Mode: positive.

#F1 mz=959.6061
TALL [> 40 %]: 339.2882; 480.3060. MEDIUM [10–40 %]: 340.2911; 462.2951; 463.2997; 481.3081; 522.3523; 523.3548. SHORT [≤ 10 %]: 104.1076 [C5H14NO+]; 120.0811; 129.1040; 155.0105; 184.0723 [C5H15NO4P+]; 198.0505 [C5H13NO5P+]; 216.0616 [C5H15NO6P+]; 419.2569; 438.2998; 502.2880.
Interpretation: Composition C46H93N2O14P2+; not identified further. Likely class: Glycerophospholipids. Retention 532 s.

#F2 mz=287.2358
TALL [> 40 %]: 105.0697 [C8H9+]; 117.0696 [C9H9+]; 131.0849 [C10H11+]; 171.1172 [C13H15+]; 287.2351 [precursor]. MEDIUM [10–40 %]: 103.0525 [C8H7+]; 106.0692; 116.0591; 129.0695 [C10H9+]; 133.1021 [C10H13+]; 142.0784; 143.0831; 145.1002 [C11H13+]; 147.1144; 157.1017 [C12H13+]; 161.0940 [C11H13O+]; 243.2093 [C18H27+ loss of C2H4O]; 269.2220.
Interpretation: Composition C20H31O+; not identified further. Retention 653 s.

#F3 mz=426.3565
TALL [> 40 %]: 426.3555 [precursor]. MEDIUM [10–40 %]: 144.1013 [C7H14NO2+]; 255.1581 [C14H23O4+]; 324.3268 [C21H42NO+]; 367.2815 [C22H39O4+ loss of C3H9N]. SHORT [≤ 10 %]: 85.0279 [C4H5O2+]; 121.1000 [C9H13+]; 157.0521; 163.1481 [C12H19+]; 195.1828; 227.1299; 265.2528 [C18H33O+]; 269.1768; 283.1918 [C16H27O4+]; 311.2192 [C18H31O4+]; 313.2766; 368.2876; 369.2841.
Interpretation: Composition C25H48NO4+; not identified further. Likely class: Fatty Acyls. Retention 561 s.

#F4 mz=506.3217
TALL [> 40 %]: 104.1056 [C5H14NO+]; 125.0005 [C2H6O4P+]; 184.0727 [C5H15NO4P+]; 337.2720 [C21H37O3+]. MEDIUM [10–40 %]: 95.0831; 98.9827 [H4O4P+]; 163.1662; 166.0626 [C5H13NO3P+]; 189.1628 [C14H21+]; 194.9968; 240.0966 [C8H19NO5P+]; 263.2366 [C18H31O+]; 334.3054; 335.3105; 338.2706; 365.3051 [C23H41O3+]; 503.3545; 504.3573.
Interpretation: Composition C25H49NO7P+; not identified further. Likely class: Glycerophospholipids. Retention 547 s.

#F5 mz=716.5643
TALL [> 40 %]: 264.2674 [C18H34N+]. MEDIUM [10–40 %]: 184.0731 [C12H10NO+]; 252.2667 [C17H34N+]; 265.2701; 282.2780 [C18H36NO+]; 518.4898 [C34H64NO2+]; 519.4958; 536.5015 [C34H66NO3+]. SHORT [≤ 10 %]: 247.2396; 254.2449; 272.2587 [C16H34NO2+]; 283.2826; 506.4904 [C33H64NO2+]; 520.5106 [C34H66NO2+]; 537.5009; 539.5250; 698.5613; 699.5619.
Interpretation: Level 3: C40H77NO9 | [M+H]+ | HexCer 34:1;O3 or isomer. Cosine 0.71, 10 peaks. Retention 754 s.

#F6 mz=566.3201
TALL [> 40 %]: 184.0725. MEDIUM [10–40 %]: 131.0852 [C10H11+]; 146.9814 [C2H5NaO4P+]; 383.2498; 455.1796; 473.1959; 507.2511. SHORT [≤ 10 %]: 124.9995; 135.0905; 163.1105 [C11H15O+]; 185.0758; 336.2311; 337.2107; 361.2762; 362.2893; 471.1608; 564.3868; 566.3162 [precursor].
Interpretation: Composition C28H50NNaO7P+; not identified further. Another ion of the same compound would help confirm this. Retention 505 s.

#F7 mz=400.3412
TALL [> 40 %]: 400.3405 [precursor]. MEDIUM [10–40 %]: 144.1009 [C7H14NO2+]; 239.2358 [C16H31O+]; 341.2674 [C20H37O4+ loss of C3H9N]. SHORT [≤ 10 %]: 115.9640; 117.9598; 118.9652; 119.9558; 129.0766; 145.1031; 184.0717; 254.9338; 257.2474 [C16H33O2+]; 274.9341; 311.9442; 342.2711; 355.9536; 395.9701.
Interpretation: Composition C23H46NO4+; not identified further. Likely class: Fatty Acyls. Retention 548 s.

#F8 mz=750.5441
TALL [> 40 %]: 361.2754; 362.2759; 387.2890 [C25H39O3+]; 390.2767. MEDIUM [10–40 %]: 133.1021; 147.1156 [C11H15+]; 163.1491; 175.1458 [C13H19+]; 184.0741; 185.0785 [C9H13O4+]; 201.1682; 203.1799 [C15H23+]; 269.2215; 279.2718; 364.2602; 388.2975; 549.4806; 609.5201 [C41H69O3+].
Interpretation: Composition C43H77NO7P+; not identified further. Likely class: Glycerophospholipids. Retention 804 s.

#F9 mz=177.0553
TALL [> 40 %]: 149.0238 [C8H5O3+ loss of C2H4]. MEDIUM [10–40 %]: 121.0287 [C7H5O2+ loss of C3H4O]; 150.0260. SHORT [≤ 10 %]: 93.0336; 122.0321.
Interpretation: Composition C10H9O3+; not identified further. Retention 402 s.
Chance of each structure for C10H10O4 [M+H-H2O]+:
  0.22 Monoethyl phthalate, CCOC(=O)c1ccccc1C(=O)O
  0.78 not listed

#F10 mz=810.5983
TALL [> 40 %]: 184.0730 [C5H15NO4P+]. MEDIUM [10–40 %]: 129.1010; 810.6031 [precursor]. SHORT [≤ 10 %]: 110.0686; 120.0813; 136.0763 [C8H10NO+]; 159.0916; 185.0789; 213.0952; 215.1062 [C14H15O2+]; 226.1557 [C9H25NO3P+]; 264.0996; 321.2355; 341.1601; 341.3007 [C21H41O3+]; 370.2461; 424.1658; 741.8695.
Interpretation: Fragments are those of a phosphatidylcholine. Mass fits PC 38:4, C46H84NO8P, as [M+H]+. Retention 598 s.

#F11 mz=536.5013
TALL [> 40 %]: 262.2527 [C18H32N+]; 264.2667 [C18H34N+]. MEDIUM [10–40 %]: 250.2513 [C17H32N+]; 263.2552; 280.2663; 281.2684; 282.2766 [C18H36NO+]. SHORT [≤ 10 %]: 109.1003 [C8H13+]; 149.1387; 158.9867; 191.1831; 231.1743 [C16H23O+]; 247.2385 [C18H31+]; 265.2907; 310.9881; 363.1654; 441.2158; 449.2084.
Interpretation: Lipid: Cer 34:2;O2 (C34H65NO3, [M+H]+). Only the total of carbons and double bonds is known. Retention 809 s.

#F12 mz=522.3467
TALL [> 40 %]: 184.0706. MEDIUM [10–40 %]: 104.1053 [C5H14NO+]; 522.3453. SHORT [≤ 10 %]: 124.9974; 185.0727; 258.1048; 339.2824; 504.3346.
Interpretation: Composition C26H53NO7P+; not identified further. Likely class: Glycerophospholipids. Retention 534 s.

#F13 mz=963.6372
TALL [> 40 %]: 341.3039; 482.3222. MEDIUM [10–40 %]: 342.3071; 464.3122; 483.3251. SHORT [≤ 10 %]: 120.0830; 129.0999; 155.0093; 198.0516; 216.0621 [C5H15NO6P+]; 310.3100 [C20H40NO+]; 341.3569; 343.3140; 421.2702; 422.2789; 465.3167; 466.3204; 484.3260.
Interpretation: Composition C46H97N2O14P2+; not identified further. Retention 560 s.

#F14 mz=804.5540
TALL [> 40 %]: 146.9825; 184.0739; 621.4882; 804.5551 [precursor]. MEDIUM [10–40 %]: 185.0776; 622.4886; 745.4775 [C41H71NaO8P+ loss of C3H9N]; 746.4852. SHORT [≤ 10 %]: 109.0986; 135.1191; 164.9923; 313.2725 [C19H37O3+]; 599.5077; 599.5568; 600.5089; 623.4922; 625.5237; 749.5006.
Interpretation: Composition C44H80NNaO8P+; not identified further. Retention 803 s.

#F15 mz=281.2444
TALL [> 40 %]: 95.0844 [C7H11+]; 105.0691 [C8H9+]; 109.0994 [C8H13+]; 119.0836 [C9H11+]; 133.0999 [C10H13+]; 135.1145; 147.1142; 161.1302; 175.1459. MEDIUM [10–40 %]: 91.0522; 107.0845 [C8H11+]; 121.0993 [C9H13+]; 123.1168 [C9H15+]; 137.0940 [C9H13O+]; 149.0208; 165.1266 [C11H17O+]; 189.1629; 245.2245 [C18H29+ loss of 2 H2O].
Interpretation: Composition C18H33O2+; not identified further. Retention 655 s.

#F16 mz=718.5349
TALL [> 40 %]: 577.5189 [C37H69O4+]; 578.5200. MEDIUM [10–40 %]: 123.0854; 123.1161 [C9H15+]; 131.1002; 139.1613; 147.1203; 155.0110; 184.0717 [C5H15NO4P+]; 239.2344 [C16H31O+]; 247.2417 [C18H31+]; 282.2712; 308.2960 [C20H38NO+]; 361.2041; 506.1089; 579.5218; 716.5397. SHORT [≤ 10 %]: 167.1357.
Interpretation: Composition C39H77NO8P+; not identified further. Retention 815 s.

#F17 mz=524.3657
TALL [> 40 %]: 184.0717 [C5H15NO4P+]. MEDIUM [10–40 %]: 104.1058 [C5H14NO+]; 524.3647 [precursor]. SHORT [≤ 10 %]: 124.9983 [C2H6O4P+]; 185.0746; 341.3007 [C21H41O3+]; 506.3540.
Interpretation: Composition C26H55NO7P+; not identified further. Retention 564 s.

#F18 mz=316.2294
TALL [> 40 %]: 212.2367 [C14H30N+]; 270.2219 [C16H32NS+ loss of CH2O2]; 316.2276 [precursor]. MEDIUM [10–40 %]: 95.0882; 99.0265 [C5H7S+]; 101.0413 [C5H9S+]; 107.0834; 109.1021 [C8H13+]; 115.0572 [C6H11S+]; 213.2397; 227.1818 [C14H27S+ loss of C3H7NO2]; 271.2307; 272.2191; 314.2366. SHORT [≤ 10 %]: 116.0525 [C5H10NS+]; 175.1314; 224.2356 [C15H30N+ loss of C2H4O2S]; 253.1949 [C16H29S+ loss of CH5NO2].
Interpretation: Likely formula C17H33NO2S ([M+H]+, ion C17H34NO2S+). Retention 517 s.
Chance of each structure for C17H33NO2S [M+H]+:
  0.54 2-tridecyl-1,3-thiazolidine-4-carboxylic acid, CCCCCCCCCCCCCC1NC(C(=O)O)CS1
  0.46 not listed

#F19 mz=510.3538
TALL [> 40 %]: 339.2896 [C21H39O3+]; 369.3340 [C23H45O3+]. MEDIUM [10–40 %]: 155.0107; 216.0605 [C5H15NO6P+]; 308.9590; 337.2717; 338.2766; 338.3396 [C22H44NO+]; 370.3386; 471.1479. SHORT [≤ 10 %]: 135.0813 [C9H11O+]; 150.9447; 224.9864; 295.8808; 338.3809; 369.2653; 445.9768; 449.2149.
Interpretation: Fragments are those of a lysophosphatidylethanolamine. Mass fits LPE 20:0, C25H52NO7P, as [M+H]+. Branching and the place of the chain on the backbone are not determined. Retention 604 s.

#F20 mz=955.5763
TALL [> 40 %]: 120.0801; 129.1020; 337.2734; 478.2894; 479.2966; 520.3368; 542.3199 [C28H49NO7P+]. MEDIUM [10–40 %]: 102.0525; 104.1058 [C5H14NO+]; 155.0790; 159.0912; 184.0725 [C5H15NO4P+]; 187.1400; 203.0645 [C7H11N2O5+]; 216.1006 [C13H14NO2+]; 222.1335 [C9H20NO5+]; 338.2753; 460.2797.
Interpretation: Composition C46H89N2O14P2+; not identified further. Another ion of the same compound would help confirm this. Retention 506 s.

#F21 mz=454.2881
TALL [> 40 %]: 313.2698 [C19H37O3+]. MEDIUM [10–40 %]: 257.2441 [C16H33O2+]; 314.2734. SHORT [≤ 10 %]: 96.0892; 103.0754; 109.1004; 111.1152; 123.1161; 155.1808; 165.1631; 184.0695; 239.2321; 258.2502; 282.2770 [C18H36NO+]; 283.2828.
Interpretation: Composition C21H45NO7P+; not identified further. Likely class: Glycerophospholipids. Retention 511 s.

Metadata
Species: Homo sapiens
Mass spectrometer: maXis
Sample: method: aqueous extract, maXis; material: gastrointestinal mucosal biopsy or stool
Study: Human dataset
Keywords: Human, Gastrointestinal tract
Accession: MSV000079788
